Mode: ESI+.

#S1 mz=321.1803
108.0801: 114 = C7H10N+ / 114.0908: 49 = C6H12NO+ / 126.0907: 321 = C7H12NO+ (loss of C10H13NO3) / 133.1006: 85 = C10H13+ (loss of C7H12N2O4) / 150.0906: 406 = C9H12NO+ (loss of C8H13NO3) / 168.1012: 999 = C9H14NO2+ (loss of C8H11NO2) / 178.0854: 615 = C10H12NO2+ (loss of C7H13NO2) / 193.1214: 82 = C12H17O2+ (loss of C5H8N2O2) / 196.0960: 323 = C10H14NO3+ (loss of C7H11NO) / 233.1655: 51 / 261.1611: 88 / 275.1745: 433 = C16H23N2O2+ (loss of CH2O2) / 285.1599: 44 / 293.1842: 97 = C16H25N2O3+ (loss of CO) / 303.1693: 259 = C17H23N2O3+ (loss of H2O)
Which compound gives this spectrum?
The ion is C17H25N2O4+. (p = 0.97). RT 315 s.

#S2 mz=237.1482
99.0437: 5 = C5H7O2+ (loss of C9H14O) / 121.0643: 8 = C8H9O+ (loss of C6H12O2) / 133.1007: 6 = C10H13+ (loss of C4H8O3) / 135.0799: 10 = C9H11O+ (loss of C5H10O2) / 135.1164: 6 = C10H15+ (loss of C4H6O3) / 137.0593: 12 = C8H9O2+ (loss of C6H12O) / 139.0750: 9 = C8H11O2+ (loss of C6H10O) / 149.0957: 6 = C10H13O+ (loss of C4H8O2) / 149.1322: 8 = C11H17+ (loss of C3H4O3) / 151.0748: 7 = C9H11O2+ (loss of C5H10O) / 153.0907: 8 = C9H13O2+ (loss of C5H8O) / 159.1164: 130 = C12H15+ (loss of C2H6O3) / 161.0956: 10 = C11H13O+ (loss of C3H8O2) / 163.0748: 26 = C10H11O2+ (loss of C4H10O) / 173.1320: 10 = C13H17+ (loss of CH2O2 + H2O) / 177.0907: 7 = C11H13O2+ (loss of C3H8O) / 177.1269: 53 = C12H17O+ (loss of C2H4O2) / 181.0855: 90 = C10H13O3+ (loss of C4H8) / 191.1425: 10 = C13H19O+ (loss of CH2O2) / 201.1270: 12 = C14H17O+ (loss of 2 H2O) / 219.1373: 63 = C14H19O2+ (loss of H2O) / 237.1475: 999 = C14H21O3+ precursor
Which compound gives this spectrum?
The ion is C14H21O3+. (p = 1.00). RT 323 s.

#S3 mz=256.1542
69.0696: 65 = C5H9+ (loss of C8H13NO4) / 96.0803: 523 = C6H10N+ (loss of C7H12O4) / 114.0908: 999 = C6H12NO+ (loss of C7H10O3) / 129.0904: 241 = C7H13O2+ (loss of C6H9NO2) / 136.0305: 56 / 160.0306: 81 / 167.0852: 41 = C13H11+ (loss of H11NO4) / 178.1216: 183 = C11H16NO+ (loss of C2H6O3) / 180.1380: 91 = C11H18NO+ (loss of C2H4O3) / 184.0303: 109 / 188.0240: 64 / 196.0308: 54 / 196.1328: 45 = C11H18NO2+ (loss of C2H4O2) / 206.1167: 550 = C12H16NO2+ (loss of CH6O2) / 208.0301: 160 / 212.0243: 150 / 212.0897: 50 = C10H14NO4+ (loss of C3H8) / 212.1640: 71 = C12H22NO2+ (loss of CO2) / 220.0299: 62 / 224.0928: 44 / 224.1273: 690 = C12H18NO3+ (loss of CH4O) / 226.0406: 143 / 228.0657: 54 / 228.0991: 68 / 228.1586: 672 = C12H22NO3+ (loss of CO) / 230.0356: 52 / 236.0248: 201 / 238.1428: 48 = C13H20NO3+ (loss of H2O) / 240.0197: 101 / 256.1535: 125 = C13H22NO4+ precursor
What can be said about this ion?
Tentative composition C13H22NO4+. (p = 0.65). RT 325 s.

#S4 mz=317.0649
299.1284: 7 / 299.1636: 8 / 302.0409: 176 = C15H10O7+• / 303.0443: 11 / 317.0642: 999 = C16H13O7+ precursor
Annotation?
The ion is C16H13O7+. Likely class: Flavonoids. (p = 1.00). RT 337 s.

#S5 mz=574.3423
89.0589: 203 = C4H9O2+ / 117.0538: 104 = C5H9O3+ / 129.0539: 47 = C6H9O3+ / 133.0850: 177 = C6H13O3+ / 155.0697: 111 = C8H11O3+ / 166.1217: 90 = C10H16NO+ / 169.1211: 47 = C10H17O2+ / 173.0798: 65 = C8H13O4+ / 187.0956: 999 = C9H15O4+ / 187.1315: 208 = C10H19O3+
Which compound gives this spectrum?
C25H52NO13+; most likely C25H48O13 as [M+NH4]+. No structure assigned. (p = 0.97). RT 337 s.

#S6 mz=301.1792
97.0642: 104 = C6H9O+ / 121.0642: 512 = C8H9O+ (loss of C11H16O2) / 123.0799: 40 = C8H11O+ (loss of C11H14O2) / 135.0798: 173 = C9H11O+ (loss of C10H14O2) / 147.0798: 208 = C10H11O+ (loss of C9H14O2) / 149.0954: 260 = C10H13O+ (loss of C9H12O2) / 157.1005: 64 = C12H13+ (loss of C7H12O3) / 161.0955: 63 = C11H13O+ (loss of C8H12O2) / 163.1109: 60 = C11H15O+ (loss of C8H10O2) / 171.0793: 46 = C12H11O+ (loss of C7H14O2) / 173.0954: 253 = C12H13O+ (loss of C7H12O2) / 175.1113: 41 = C12H15O+ (loss of C7H10O2) / 187.1110: 135 = C13H15O+ (loss of C6H10O2) / 201.1266: 102 = C14H17O+ (loss of C5H8O2) / 223.1108: 55 = C16H15O+ (loss of C3H10O2) / 239.1423: 84 = C17H19O+ (loss of C2H6O2) / 241.1205: 42 = C16H17O2+ (loss of C3H8O) / 241.1572: 65 = C17H21O+ (loss of C2H4O2) / 255.1370: 47 = C17H19O2+ (loss of C2H6O) / 255.1735: 45 = C18H23O+ (loss of CH2O2) / 257.1530: 48 = C17H21O2+ (loss of C2H4O) / 265.1576: 300 = C19H21O+ (loss of 2 H2O) / 283.1681: 999 = C19H23O2+ (loss of H2O) / 301.1799: 703 = C19H25O3+ precursor
What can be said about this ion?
C19H25O3+; most likely C19H24O3 as [M+H]+. No structure assigned. Likely class: Steroids and steroid derivatives. (p = 0.99). RT 343 s.
Chance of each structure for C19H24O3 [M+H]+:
- CC12C=CC(=O)C=C1CCC1C2C(O)CC2(C)C(=O)CCC12 0.15
- CC12C=CC(=O)CC1=CC(O)C1C2CCC2(C)C(=O)CCC12 0.04
- CC12C=CC(=O)C=C1CCC1C2CC(O)C2(C)C(=O)CCC12 0.03
- 14-Hydroxyandrosta-1,4-diene-3,17-dione, CC12C=CC(=O)C=C1CCC1C2CCC2(C)C(=O)CCC12O 0.03
- not listed 0.75

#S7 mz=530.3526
89.0590: 231 = C4H9O2+ / 97.1005: 88 = C7H13+ / 107.0857: 41 = C8H11+ / 125.0954: 341 = C8H13O+ / 133.0854: 288 = C6H13O3+ / 143.1057: 103 = C8H15O2+ / 169.1216: 999 = C10H17O2+ / 177.1126: 58 / 187.1323: 137 = C10H19O3+ / 231.1583: 164 = C12H23O4+ / 275.1851: 121
Annotation?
C24H52NO11+; most likely C24H48O11 as [M+NH4]+. No structure assigned. (p = 0.98). RT 344 s.

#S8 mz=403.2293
331.2077: 280 = C15H32NaO6+ (loss of C3H4O2) / 332.2112: 36 / 403.2293: 999 = C18H36NaO8+ precursor
Annotation?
C18H36NaO8+; most likely C18H36O8 as [M+Na]+. No structure assigned. (p = 0.98). RT 351 s.
Chance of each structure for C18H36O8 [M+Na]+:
- CCC(C)COCCOCCOCCOCCOCCOCCC(=O)O 0.29
- CC(O)COC(C)COC(C)COC(C)COC(C)COCCC(=O)O 0.17
- CCCCCOCCOCCOCCOCCOCCOCCC(=O)O 0.11
- not listed 0.43

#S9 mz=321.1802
97.0641: 49 = C6H9O+ / 99.0434: 60 = C5H7O2+ / 122.0594: 64 = C7H8NO+ (loss of C10H17NO3) / 138.0907: 152 = C8H12NO+ (loss of C9H13NO3) / 140.1063: 101 = C8H14NO+ (loss of C9H11NO3) / 150.0543: 419 = C8H8NO2+ (loss of C9H17NO2) / 152.0699: 56 = C8H10NO2+ (loss of C9H15NO2) / 164.0699: 115 = C9H10NO2+ (loss of C8H15NO2) / 230.1164: 56 = C14H16NO2+ (loss of C3H9NO2) / 244.1321: 126 = C15H18NO2+ (loss of C2H7NO2) / 272.1270: 596 = C16H18NO3+ (loss of CH7NO) / 273.1302: 76 / 289.1535: 999 = C16H21N2O3+ (loss of CH4O) / 290.1570: 123 / 304.1529: 127 = C17H22NO4+ (loss of NH3) / 321.1755: 81 = C17H25N2O4+ precursor
Identity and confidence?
C17H25N2O4+; most likely C17H24N2O4 as [M+H]+. No structure assigned. (p = 0.86). RT 354 s.

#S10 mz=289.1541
97.0643: 194 = C6H9O+ (loss of C10H12N2O2) / 108.0439: 116 = C6H6NO+ (loss of C10H15NO2) / 122.0595: 356 = C7H8NO+ (loss of C9H13NO2) / 124.0751: 53 = C7H10NO+ (loss of C9H11NO2) / 138.0909: 745 = C8H12NO+ (loss of C8H9NO2) / 138.1272: 120 = C9H16N+ (loss of C7H5NO3) / 140.1065: 278 = C8H14NO+ (loss of C8H7NO2) / 150.0545: 999 = C8H8NO2+ (loss of C8H13NO) / 152.0701: 182 = C8H10NO2+ (loss of C8H11NO) / 160.0751: 49 = C10H10NO+ (loss of C6H11NO2) / 164.0701: 512 = C9H10NO2+ (loss of C7H11NO) / 202.0856: 43 = C12H12NO2+ (loss of C4H9NO) / 202.1218: 47 = C13H16NO+ (loss of C3H5NO2) / 229.1188: 44 / 230.1168: 195 = C14H16NO2+ (loss of C2H5NO) / 244.0976: 56 / 244.1323: 139 = C15H18NO2+ (loss of CH3NO) / 261.1061: 45 / 261.1608: 64 / 272.1274: 446 = C16H18NO3+ (loss of NH3)
Which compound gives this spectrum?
The ion is C16H21N2O3+. (p = 0.99). RT 358 s.

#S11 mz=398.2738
73.0647: 41 = C4H9O+ / 83.0849: 75 = C6H11+ / 89.0590: 116 = C4H9O2+ / 111.0796: 106 = C7H11O+ / 115.0746: 289 = C6H11O2+ / 117.0539: 999 = C5H9O3+ / 128.1060: 65 / 129.0905: 88 = C7H13O2+ / 131.0698: 46 = C6H11O3+ / 133.0853: 94 = C6H13O3+ / 135.0804: 45 = C9H11O+ / 143.1057: 120 = C8H15O2+ / 155.0807: 65 / 155.1060: 261 = C9H15O2+ / 161.0800: 135 = C7H13O4+ / 163.0745: 41 = C10H11O2+ / 173.1172: 45 = C9H17O3+ / 217.1410: 70 / 223.1432: 180 / 261.1693: 52 / 334.2003: 47 / 349.2223: 74 / 366.1516: 43 / 366.2632: 92 / 370.1663: 45 / 380.1470: 64
Annotation?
C18H40NO8+; most likely C18H36O8 as [M+NH4]+. No structure assigned. (p = 0.98). RT 360 s.

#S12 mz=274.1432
72.0802: 18 = C4H10N+ / 86.0959: 40 = C5H12N+ (loss of C11H8O3) / 90.0908: 32 = C4H12NO+ (loss of C12H8O2) / 112.0751: 28 = C6H10NO+ (loss of C10H10O2) / 123.0436: 17 = C7H7O2+ (loss of C9H13NO) / 152.1062: 33 = C9H14NO+ (loss of C7H6O2) / 170.1171: 30 = C9H16NO2+ (loss of C7H4O) / 189.0538: 393 = C11H9O3+ (loss of C5H11N) / 203.1270: 27 / 242.1741: 18 / 274.1430: 999 = C16H20NO3+ precursor
Identity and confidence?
C16H20NO3+; most likely C16H19NO3 as [M+H]+. No structure assigned. (p = 0.93). RT 361 s.
Chance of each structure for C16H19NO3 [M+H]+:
- O=C(C=CC=Cc1ccc(O)c(O)c1)N1CCCCC1 0.49
- CC1CCCN1C(=O)C=CC=Cc1ccc(O)c(O)c1 0.03
- not listed 0.48

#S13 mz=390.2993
125.0955: 94 = C8H13O+ / 145.1003: 55 = C11H13+ / 147.1158: 54 = C11H15+ / 149.1319: 56 = C11H17+ / 215.1785: 99 = C16H23+ (loss of C8H17NO3) / 227.1424: 128 / 245.1525: 257 = C16H21O2+ (loss of C8H19NO) / 309.2563: 677 = C23H33+ (loss of CH7NO3) / 319.2404: 98 = C24H31+ (loss of H9NO3) / 330.1338: 40 / 330.1698: 58 / 337.2512: 589 = C24H33O+ (loss of 2 H2O + NH3) / 344.1855: 44 / 355.2618: 999 = C24H35O2+ (loss of H2O + NH3) / 358.1292: 51 / 358.1651: 58 / 372.1788: 66 / 372.2227: 44 / 372.2883: 284 = C24H38NO2+ (loss of H2O) / 390.2987: 447 = C24H40NO3+ precursor
What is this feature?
The ion is C24H40NO3+. Likely class: Steroids and steroid derivatives. (p = 0.98). RT 368 s.

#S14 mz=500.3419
89.0592: 258 = C4H9O2+ / 92.9739: 42 / 107.0698: 74 = C4H11O3+ / 121.1009: 104 = C9H13+ / 133.0854: 234 = C6H13O3+ / 139.1112: 496 = C9H15O+ / 157.1216: 81 = C9H17O2+ / 177.1124: 84 / 183.1373: 999 = C11H19O2+ / 201.1474: 213 = C11H21O3+ / 209.9156: 45 / 227.1632: 53 = C13H23O3+ / 245.1749: 142 / 289.1987: 85 / 349.0396: 45 / 402.2416: 42 / 402.9271: 47 / 482.1831: 44 / 482.3224: 86
Best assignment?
C23H50NO10+; most likely C23H46O10 as [M+NH4]+. No structure assigned. (p = 0.95). RT 370 s.

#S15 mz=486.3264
83.0850: 62 = C6H11+ / 89.0591: 99 = C4H9O2+ / 110.0956: 208 / 111.0797: 104 = C7H11O+ / 115.0747: 85 = C6H11O2+ / 117.0538: 322 = C5H9O3+ / 129.0898: 64 = C7H13O2+ / 133.0850: 109 = C6H13O3+ / 143.1059: 121 = C8H15O2+ / 155.1058: 189 = C9H15O2+ / 161.0802: 45 = C7H13O4+ / 217.1428: 31 = C11H21O4+ / 348.2502: 20 / 373.2487: 18 / 441.2021: 19 / 454.2473: 44 / 468.1971: 26 / 468.3061: 75 / 486.3240: 999 = C22H48NO10+ precursor
Annotation?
The ion is C22H48NO10+. (p = 1.00). RT 373 s.

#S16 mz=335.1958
108.0802: 89 = C7H10N+ / 126.0908: 116 = C7H12NO+ / 150.0908: 226 = C9H12NO+ (loss of C9H15NO3) / 178.0858: 301 = C10H12NO2+ (loss of C8H15NO2) / 182.1169: 999 = C10H16NO2+ (loss of C8H11NO2) / 183.1203: 93 / 210.1118: 132 = C11H16NO3+ (loss of C7H11NO) / 261.1593: 43 = C15H21N2O2+ (loss of C3H6O2) / 275.1746: 199 = C16H23N2O2+ (loss of C2H4O2) / 303.1694: 114 = C17H23N2O3+ (loss of CH4O)
What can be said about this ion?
C18H27N2O4+; most likely C18H26N2O4 as [M+H]+. No structure assigned. (p = 0.85). RT 376 s.

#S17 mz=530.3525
83.0849: 324 = C6H11+ / 87.0436: 48 = C4H7O2+ / 89.0590: 479 = C4H9O2+ / 104.1119: 46 / 111.0798: 499 = C7H11O+ / 115.0750: 99 = C6H11O2+ / 117.0538: 229 = C5H9O3+ / 129.0905: 166 = C7H13O2+ / 133.0851: 631 = C6H13O3+ / 143.1061: 691 = C8H15O2+ / 155.1058: 999 = C9H15O2+ / 173.1168: 132 = C9H17O3+ / 177.1112: 180 = C8H17O4+ / 182.1537: 50 = C11H20NO+ / 217.1431: 205 = C11H21O4+ / 261.1695: 106 / 275.1010: 48 / 412.4079: 48
Best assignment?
C24H52NO11+; most likely C24H48O11 as [M+NH4]+. No structure assigned. (p = 0.95). RT 378 s.

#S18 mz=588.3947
89.0592: 308 = C4H9O2+ / 97.0647: 42 = C6H9O+ / 121.1007: 113 = C9H13+ / 133.0853: 365 = C6H13O3+ / 139.1112: 524 = C9H15O+ / 157.1223: 74 = C9H17O2+ / 166.1227: 68 = C10H16NO+ / 177.1119: 100 = C8H17O4+ / 183.1373: 999 = C11H19O2+ / 199.1333: 42 / 201.1472: 145 = C11H21O3+ / 245.1738: 189 = C13H25O4+ / 289.2011: 76 / 490.3533: 99
Identity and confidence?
C27H58NO12+; most likely C27H54O12 as [M+NH4]+. No structure assigned. (p = 0.97). RT 380 s.

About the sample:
Source given for the study: environmental samples
Mass spectrometer: LTQ Orbitrap Elite
Study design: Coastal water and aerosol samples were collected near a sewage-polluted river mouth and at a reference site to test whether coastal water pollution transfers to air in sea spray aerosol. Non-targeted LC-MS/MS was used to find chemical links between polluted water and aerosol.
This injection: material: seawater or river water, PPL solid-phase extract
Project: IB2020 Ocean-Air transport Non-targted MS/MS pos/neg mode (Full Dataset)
